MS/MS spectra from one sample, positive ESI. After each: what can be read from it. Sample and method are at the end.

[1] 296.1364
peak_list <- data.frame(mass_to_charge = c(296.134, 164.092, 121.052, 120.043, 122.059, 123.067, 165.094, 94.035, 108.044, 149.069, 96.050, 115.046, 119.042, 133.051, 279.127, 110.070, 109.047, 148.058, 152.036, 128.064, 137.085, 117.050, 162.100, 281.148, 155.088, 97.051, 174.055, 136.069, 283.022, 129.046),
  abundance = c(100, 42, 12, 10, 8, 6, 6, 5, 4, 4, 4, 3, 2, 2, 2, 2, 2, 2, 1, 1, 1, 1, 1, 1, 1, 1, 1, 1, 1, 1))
Formula C12H17N5O4, ion [M+H]+. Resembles N6,N6-Dimethyladenosine (CN(C)c1ncnc2c1ncn2C1OC(CO)C(O)C1O) but not peak for peak; possibly an isomer. Class: Nucleosides, nucleotides, and analogues / Purine nucleosides. Eluted at 4.8 min.
Annotated peaks: 108.044 = C6H6NO+ | 121.052 = C5H5N4+ | 296.134 = C12H18N5O4+ (precursor)

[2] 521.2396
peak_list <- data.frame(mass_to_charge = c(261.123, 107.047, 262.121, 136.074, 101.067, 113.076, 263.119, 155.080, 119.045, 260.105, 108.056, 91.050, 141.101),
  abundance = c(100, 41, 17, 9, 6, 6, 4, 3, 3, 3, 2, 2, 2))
The ion is C28H33N4O6+. Class: Carboxylic acids and derivatives. (p = 0.99). Eluted at 5.4 min.
Annotated peaks: 107.047 = C5H5N3+• | 261.123 = C14H17N2O3+ | 263.119 = C17H15N2O+

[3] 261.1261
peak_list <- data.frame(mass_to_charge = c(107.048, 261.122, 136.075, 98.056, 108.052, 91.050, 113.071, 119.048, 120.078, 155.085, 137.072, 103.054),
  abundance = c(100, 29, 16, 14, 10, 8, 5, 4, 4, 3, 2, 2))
The ion is C14H17N2O3+. (p = 1.00). Eluted at 5.7 min.
Annotated peaks: 91.050 = C2H7N2O2+ | 107.048 = C7H7O+ | 113.071 = C5H9N2O+ | 261.122 = C14H17N2O3+ (precursor)

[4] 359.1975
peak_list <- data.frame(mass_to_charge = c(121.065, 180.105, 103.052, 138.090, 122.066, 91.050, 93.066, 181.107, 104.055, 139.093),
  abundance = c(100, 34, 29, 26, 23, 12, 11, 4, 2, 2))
The ion is C20H27N2O4+. (p = 0.98). Eluted at 6.2 min.
Annotated peaks: 91.050 = C2H7N2O2+ | 93.066 = C2H9N2O2+ | 121.065 = C8H9O+

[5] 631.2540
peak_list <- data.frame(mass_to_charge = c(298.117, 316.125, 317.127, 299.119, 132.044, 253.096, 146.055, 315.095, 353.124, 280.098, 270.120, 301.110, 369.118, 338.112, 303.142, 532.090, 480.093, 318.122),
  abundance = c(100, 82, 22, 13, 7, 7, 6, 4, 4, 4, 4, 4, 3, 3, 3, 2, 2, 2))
The ion is C32H35N6O8+. (p = 0.98). Eluted at 6.7 min.
Annotated peaks: 132.044 = C8H6NO+ | 298.117 = C11H16N5O5+ | 315.095 = C11H15N4O7+ | 316.125 = C11H18N5O6+

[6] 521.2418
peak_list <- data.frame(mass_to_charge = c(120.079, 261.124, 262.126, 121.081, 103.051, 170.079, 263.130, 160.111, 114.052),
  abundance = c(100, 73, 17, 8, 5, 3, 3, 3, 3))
The ion is C28H33N4O6+. Class: Carboxylic acids and derivatives. (p = 0.98). Eluted at 6.8 min.
Annotated peaks: 103.051 = C3H7N2O2+ | 261.124 = C14H17N2O3+

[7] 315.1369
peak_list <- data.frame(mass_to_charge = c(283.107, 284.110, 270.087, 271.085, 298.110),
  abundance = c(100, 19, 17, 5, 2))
Likely formula C17H18N2O4 ([M+H]+, ion C17H19N2O4+). (p = 0.94). Eluted at 7.4 min.
Possible structures for C17H18N2O4 [M+H]+ (probability): 0.30 DMCM, CCc1c(C(=O)OC)ncc2[nH]c3cc(OC)c(OC)cc3c12 | 0.03 COC(=O)c1nn(-c2ccc(OC)cc2)c2c1C(=O)CCCC2 | 0.03 COC(=O)c1c(C)nc(C)c(C(=O)OC)c1-c1ccc(N)cc1 | 0.03 CCOC(=O)c1ncc2[nH]c3cccc(CO)c3c2c1COC | 0.61 something else
Annotated peaks: 283.107 = C16H15N2O3+

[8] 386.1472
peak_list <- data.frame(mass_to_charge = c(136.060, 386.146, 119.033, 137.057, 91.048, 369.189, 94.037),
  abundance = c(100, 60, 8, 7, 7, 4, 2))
Likely formula C18H19N5O5 ([M+H]+, ion C18H20N5O5+). Class: Purine nucleosides. (p = 0.98). Eluted at 8.2 min.
Possible structures for C18H19N5O5 [M+H]+ (probability): 0.13 Cc1ccc(C(=O)OCC2OC(n3cnc4c(N)ncnc43)C(O)C2O)cc1 | 0.10 Nc1ncnc2c1ncn2C1OC(COC(=O)Cc2ccccc2)C(O)C1O | 0.77 something else
Annotated peaks: 136.060 = C4H10NO4+ | 137.057 = C3H9N2O4+ | 386.146 = C18H20N5O5+ (precursor)

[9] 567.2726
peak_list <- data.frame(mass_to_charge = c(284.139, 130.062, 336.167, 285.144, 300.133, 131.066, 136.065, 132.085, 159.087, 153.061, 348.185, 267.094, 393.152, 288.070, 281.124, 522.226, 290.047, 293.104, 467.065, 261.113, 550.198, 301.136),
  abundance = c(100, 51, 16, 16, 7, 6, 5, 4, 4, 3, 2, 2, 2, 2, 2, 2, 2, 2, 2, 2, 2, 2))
The ion is C32H35N6O4+. Class: Carboxylic acids and derivatives. (p = 1.00). Eluted at 8.7 min.
Annotated peaks: 130.062 = C4H8N3O2+ | 284.139 = C16H18N3O2+ | 336.167 = C15H22N5O4+

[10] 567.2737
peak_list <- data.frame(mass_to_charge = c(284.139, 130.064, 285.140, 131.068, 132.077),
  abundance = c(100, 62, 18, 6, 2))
The ion is C32H35N6O4+. Class: Carboxylic acids and derivatives. (p = 1.00). Eluted at 9.4 min.

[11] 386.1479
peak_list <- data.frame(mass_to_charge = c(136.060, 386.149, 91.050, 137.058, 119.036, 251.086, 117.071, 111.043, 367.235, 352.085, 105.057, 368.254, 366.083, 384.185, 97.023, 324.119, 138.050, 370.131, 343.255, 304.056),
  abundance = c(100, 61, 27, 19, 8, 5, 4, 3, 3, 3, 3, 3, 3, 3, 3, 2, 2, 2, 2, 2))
Likely formula C18H19N5O5 ([M+H]+, ion C18H20N5O5+). Class: Purine nucleosides. (p = 0.93). Eluted at 9.7 min.
Possible structures for C18H19N5O5 [M+H]+ (probability): 0.13 Cc1ccc(C(=O)OCC2OC(n3cnc4c(N)ncnc43)C(O)C2O)cc1 | 0.10 Nc1ncnc2c1ncn2C1OC(COC(=O)Cc2ccccc2)C(O)C1O | 0.77 something else
Annotated peaks: 91.050 = C2H7N2O2+ | 117.071 = C9H9+ | 119.036 = C5H3N4+ | 136.060 = C4H10NO4+ | 137.058 = C6H7N3O+• | 386.149 = C18H20N5O5+ (precursor)

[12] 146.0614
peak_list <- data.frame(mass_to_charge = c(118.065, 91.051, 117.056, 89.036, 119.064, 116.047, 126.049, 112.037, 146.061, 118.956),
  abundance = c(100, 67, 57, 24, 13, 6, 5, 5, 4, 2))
Level 2: Indole-3-carboxaldehyde | C9H7NO | [M+H]+ | O=Cc1c[nH]c2ccccc12 Alternative with the same formula: Indole-4-carboxaldehyde (O=Cc1cccc2[nH]ccc12). Eluted at 9.9 min.
Annotated peaks: 118.065 = C8H8N+ | 146.061 = C9H8NO+ (precursor)

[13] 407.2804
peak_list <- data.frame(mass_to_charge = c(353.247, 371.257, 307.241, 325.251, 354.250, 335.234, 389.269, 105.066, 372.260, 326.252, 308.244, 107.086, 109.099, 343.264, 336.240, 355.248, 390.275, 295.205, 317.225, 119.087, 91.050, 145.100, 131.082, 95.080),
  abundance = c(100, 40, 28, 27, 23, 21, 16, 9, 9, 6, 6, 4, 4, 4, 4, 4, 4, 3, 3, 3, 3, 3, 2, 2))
The ion is C24H39O5+. Class: Steroids and steroid derivatives. (p = 1.00). Eluted at 12.9 min.
Annotated peaks: 107.086 = C8H11+ | 307.241 = C23H31+ | 353.247 = C24H33O2+ | 371.257 = C24H35O3+ | 389.269 = C24H37O4+

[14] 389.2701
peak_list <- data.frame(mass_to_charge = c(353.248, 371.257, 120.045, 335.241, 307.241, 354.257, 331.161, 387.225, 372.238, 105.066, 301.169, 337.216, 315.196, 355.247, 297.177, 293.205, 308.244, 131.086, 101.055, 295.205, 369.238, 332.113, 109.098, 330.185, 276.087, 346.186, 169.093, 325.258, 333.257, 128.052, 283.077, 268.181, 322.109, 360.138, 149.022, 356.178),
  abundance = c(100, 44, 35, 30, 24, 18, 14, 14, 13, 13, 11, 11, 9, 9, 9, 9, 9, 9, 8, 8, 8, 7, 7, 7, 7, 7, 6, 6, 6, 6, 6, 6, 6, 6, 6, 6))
Likely formula C24H36O4 ([M+H]+, ion C24H37O4+). Class: Steroids and steroid derivatives. (p = 0.94). Eluted at 12.9 min.
Possible structures for C24H36O4 [M+H]+ (probability): 0.32 3,12-Diketocholanic acid, CC(CCC(=O)O)C1CCC2C3CCC4CC(=O)CCC4(C)C3CC(=O)C12C | 0.10 3beta-Hydroxy-11-oxo-5beta-chol-8-en-24-oic Acid, CC(CCC(=O)O)C1CCC2C3=C(C(=O)CC21C)C1(C)CCC(O)CC1CC3 | 0.06 C=C1C(=O)OCC1C1CCC2(O)C3CCC4CC(O)CCC4(C)C3CCC12C | 0.05 9(11),(5beta)-Cholenic acid-3alpha-ol-12-one, CC(CCC(=O)O)C1CCC2C3CCC4CC(O)CCC4(C)C3=CC(=O)C12C | 0.47 something else
Annotated peaks: 131.086 = C10H11+ | 295.205 = C21H27O+ | 307.241 = C23H31+ | 315.196 = C20H27O3+ | 337.216 = C23H29O2+ | 353.248 = C24H33O2+ | 354.257 = C24H34O2+• | 371.257 = C24H35O3+

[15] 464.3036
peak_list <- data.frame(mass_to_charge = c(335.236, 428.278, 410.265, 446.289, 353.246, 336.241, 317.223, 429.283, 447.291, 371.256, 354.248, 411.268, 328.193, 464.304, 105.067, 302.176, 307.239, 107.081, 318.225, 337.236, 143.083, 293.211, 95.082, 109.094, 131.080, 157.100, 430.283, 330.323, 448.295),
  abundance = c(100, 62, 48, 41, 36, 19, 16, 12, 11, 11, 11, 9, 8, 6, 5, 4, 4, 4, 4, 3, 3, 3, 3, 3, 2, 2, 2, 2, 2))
Likely formula C26H41NO6 ([M+H]+, ion C26H42NO6+). (p = 0.92). Eluted at 13.0 min.
Possible structures for C26H41NO6 [M+H]+ (probability): 0.13 7-oxo-glycodeoxycholate, CC(CCC(=O)NCC(=O)O)C1CCC2C3C(=O)CC4CC(O)CCC4(C)C3CC(O)C12C | 0.87 something else
Annotated peaks: 302.176 = C18H24NO3+ | 335.236 = C24H31O+ | 353.246 = C24H33O2+ | 410.265 = C23H38O6+• | 428.278 = C26H38NO4+ | 446.289 = C26H40NO5+ | 464.304 = C26H42NO6+ (precursor)

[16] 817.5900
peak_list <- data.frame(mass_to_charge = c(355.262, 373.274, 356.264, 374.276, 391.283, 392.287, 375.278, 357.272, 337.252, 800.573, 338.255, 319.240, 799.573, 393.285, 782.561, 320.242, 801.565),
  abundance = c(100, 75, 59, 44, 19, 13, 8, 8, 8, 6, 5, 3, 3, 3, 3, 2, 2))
The ion is C48H81O10+. Class: Steroids and steroid derivatives. (p = 1.00). Eluted at 13.5 min.
Possible structures for C24H40O5 [2M+H]+ (probability): 0.30 cholic acid, CC(CCC(=O)O)C1CCC2C3C(O)CC4CC(O)CCC4(C)C3CC(O)C12C | 0.70 something else
Annotated peaks: 337.252 = C24H33O+ | 355.262 = C24H35O2+ | 373.274 = C24H37O3+ | 391.283 = C24H39O4+

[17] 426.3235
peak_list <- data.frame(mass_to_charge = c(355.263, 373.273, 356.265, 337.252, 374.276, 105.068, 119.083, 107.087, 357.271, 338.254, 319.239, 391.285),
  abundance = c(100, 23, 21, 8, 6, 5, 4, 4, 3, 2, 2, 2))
cholic acid, CC(CCC(=O)O)C1CCC2C3C(O)CC4CC(O)CCC4(C)C3CC(O)C12C or a close isomer (C24H40O5, [M+NH4]+). Class: Steroids and steroid derivatives. (p = 0.96). Eluted at 13.6 min.
Possible structures for C24H40O5 [M+NH4]+ (probability): 0.22 cholic acid, CC(CCC(=O)O)C1CCC2C3C(O)CC4CC(O)CCC4(C)C3CC(O)C12C | 0.10 Muricholic acid, CC(CCC(=O)O)C1CCC2C3C(O)C(O)C4CC(O)CCC4(C)C3CCC12C | 0.07 CC(CCC(=O)O)C1C(O)CC2C3C(O)CC4CCCCC4(C)C3CC(O)C21C | 0.05 CC(CCC(=O)O)C1CC(O)C2C3CCC4CC(O)CCC4(C)C3C(O)CC12C | 0.04 1,3,12-Trihydroxycholan-24-oic acid, CC(CCC(=O)O)C1CCC2C3CCC4CC(O)CC(O)C4(C)C3CC(O)C12C | 0.52 something else
Annotated peaks: 337.252 = C24H33O+ | 355.263 = C24H35O2+ | 373.273 = C24H37O3+

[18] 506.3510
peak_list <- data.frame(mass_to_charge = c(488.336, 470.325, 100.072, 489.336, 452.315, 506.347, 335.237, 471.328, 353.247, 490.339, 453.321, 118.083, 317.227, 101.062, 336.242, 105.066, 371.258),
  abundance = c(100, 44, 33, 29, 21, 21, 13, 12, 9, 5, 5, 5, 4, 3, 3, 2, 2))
Likely formula C29H47NO6 ([M+H]+, ion C29H48NO6+). (p = 0.97). Eluted at 13.8 min.
Annotated peaks: 452.315 = C29H42NO3+ | 470.325 = C29H44NO4+ | 488.336 = C29H46NO5+ | 506.347 = C29H48NO6+ (precursor)

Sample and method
Species: Streptomyces
Mass spectrometer: GCT
Study design: Streptomyces isolates were obtained from marine sponges around an island and profiled by mass spectrometry. The runs are four different isolates without replicates or a designed comparison.
Setting: marine sponge-associated
Material: bacterial culture isolated from marine sponge
Data set: Streptomyces from around Sabang island
MassIVE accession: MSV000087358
